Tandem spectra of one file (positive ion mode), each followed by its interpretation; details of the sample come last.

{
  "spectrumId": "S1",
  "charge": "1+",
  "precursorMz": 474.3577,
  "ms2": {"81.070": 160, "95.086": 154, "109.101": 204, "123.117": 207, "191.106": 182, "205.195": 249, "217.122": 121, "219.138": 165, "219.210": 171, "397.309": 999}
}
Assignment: Main product ions: 397.309 C27H41O2+, 219.210 C16H27+, 219.138 C14H19O2+, 205.195 C15H25+, 191.106 C12H15O2+, 109.101 C8H13+. The ion is C29H48NO4+. Likely class: Prenol lipids. Observed at 8.8 min.

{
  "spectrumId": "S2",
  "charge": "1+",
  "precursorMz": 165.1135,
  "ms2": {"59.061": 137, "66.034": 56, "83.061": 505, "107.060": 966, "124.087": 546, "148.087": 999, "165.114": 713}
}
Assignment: Main product ions: 148.087 C8H10N3+, 124.087 C6H10N3+, 107.060 C6H7N2+, 83.061 C4H7N2+. The ion is C8H13N4+. Observed at 11.8 min.

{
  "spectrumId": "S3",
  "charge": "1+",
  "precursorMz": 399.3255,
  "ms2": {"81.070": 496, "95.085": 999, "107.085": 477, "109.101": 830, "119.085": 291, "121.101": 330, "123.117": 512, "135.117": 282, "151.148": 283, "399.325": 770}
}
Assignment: Assigned ions: 151.148 C11H19+, 119.085 C9H11+, 109.101 C8H13+, 107.085 C8H11+, 95.085 C7H11+, 81.070 C6H9+. Ion C27H43O2+, likely [M+H]+ of C27H42O2; structure open. Observed at 8.9 min.

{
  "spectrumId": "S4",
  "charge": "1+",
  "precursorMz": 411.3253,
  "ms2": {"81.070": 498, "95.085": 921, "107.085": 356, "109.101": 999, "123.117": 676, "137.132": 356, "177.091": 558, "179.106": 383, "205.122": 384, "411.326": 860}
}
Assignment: The ion is C28H43O2+. Observed at 8.8 min.

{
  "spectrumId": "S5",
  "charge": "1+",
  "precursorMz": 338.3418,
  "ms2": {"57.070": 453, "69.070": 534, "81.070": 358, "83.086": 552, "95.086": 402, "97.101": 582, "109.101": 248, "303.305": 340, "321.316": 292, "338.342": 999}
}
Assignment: Peaks explained: 97.101 C7H13+, 83.086 C6H11+. FA 22:1 amide, C22H43NO, [M+H]+ (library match). Class: fatty acid amide. Observed at 9.2 min.

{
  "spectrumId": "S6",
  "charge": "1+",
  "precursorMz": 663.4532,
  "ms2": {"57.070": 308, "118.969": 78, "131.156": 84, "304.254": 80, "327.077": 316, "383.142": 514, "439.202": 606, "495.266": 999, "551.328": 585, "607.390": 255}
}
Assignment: No confident match or formula. Observed at 10.6 min.

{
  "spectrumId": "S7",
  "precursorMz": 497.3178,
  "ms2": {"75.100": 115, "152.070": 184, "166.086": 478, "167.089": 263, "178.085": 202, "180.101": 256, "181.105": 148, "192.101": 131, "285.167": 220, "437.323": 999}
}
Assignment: No confident match or formula. Observed at 10.2 min.

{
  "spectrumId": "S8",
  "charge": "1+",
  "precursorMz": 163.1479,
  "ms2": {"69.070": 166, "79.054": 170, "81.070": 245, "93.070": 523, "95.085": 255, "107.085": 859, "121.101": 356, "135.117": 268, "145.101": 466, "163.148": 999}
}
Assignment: Assigned ions: 107.085 C8H11+, 93.070 C7H9+. The ion is C12H19+. Observed at 8.7 min.

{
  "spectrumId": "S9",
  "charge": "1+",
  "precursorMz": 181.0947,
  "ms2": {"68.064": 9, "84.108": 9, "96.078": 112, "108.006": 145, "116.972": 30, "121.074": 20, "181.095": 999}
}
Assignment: Assigned ions: 108.006 C3H3NNaO2+, 96.078 C4H11NNa+. Ion C7H14N2NaO2+, likely [M+Na]+ of C7H14N2O2; structure open. Observed at 11.7 min.
Structure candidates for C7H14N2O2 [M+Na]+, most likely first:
N-(diethylcarbamoyl)acetamide, CCN(CC)C(=O)NC(C)=O 25%
other 75%

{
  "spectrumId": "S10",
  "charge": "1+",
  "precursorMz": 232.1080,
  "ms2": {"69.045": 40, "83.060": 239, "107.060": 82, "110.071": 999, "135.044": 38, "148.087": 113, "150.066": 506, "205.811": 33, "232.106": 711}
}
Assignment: No annotation. Observed at 10.0 min.

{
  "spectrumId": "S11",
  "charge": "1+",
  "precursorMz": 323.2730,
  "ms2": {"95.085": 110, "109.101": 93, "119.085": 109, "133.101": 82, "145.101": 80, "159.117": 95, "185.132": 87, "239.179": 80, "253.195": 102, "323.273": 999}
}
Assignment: Fragments: 253.195 C19H25+, 185.132 C14H17+, 159.117 C12H15+, 119.085 C9H11+, 109.101 C8H13+, 95.085 C7H11+. The ion is C24H35+. Observed at 8.7 min.

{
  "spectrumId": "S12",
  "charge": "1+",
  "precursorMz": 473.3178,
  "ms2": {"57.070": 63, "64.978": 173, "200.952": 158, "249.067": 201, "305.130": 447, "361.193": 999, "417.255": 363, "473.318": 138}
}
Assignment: Fragments: 361.193 C21H30O3P+, 305.130 C17H22O3P+. Ion C29H46O3P+, likely [M+H]+ of C29H45O3P; structure open. Likely class: Benzene and substituted derivatives. Observed at 9.1 min.
Structure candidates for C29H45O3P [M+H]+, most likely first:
CC(C)(C)c1ccc(OP(C)(=O)Oc2ccc(C(C)(C)C)cc2C(C)(C)C)c(C(C)(C)C)c1 25%
bis(2,4-ditert-butylphenyl) methyl phosphite, COP(Oc1ccc(C(C)(C)C)cc1C(C)(C)C)Oc1ccc(C(C)(C)C)cc1C(C)(C)C 14%
Cc1cc(C(C)(C)C)c(OP(O)Oc2ccc(C(C)(C)C)cc2C(C)(C)C)c(C(C)(C)C)c1 11%
other 50%

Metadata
Source given for the study: environmental samples
Mass spectrometer: Q Exactive
This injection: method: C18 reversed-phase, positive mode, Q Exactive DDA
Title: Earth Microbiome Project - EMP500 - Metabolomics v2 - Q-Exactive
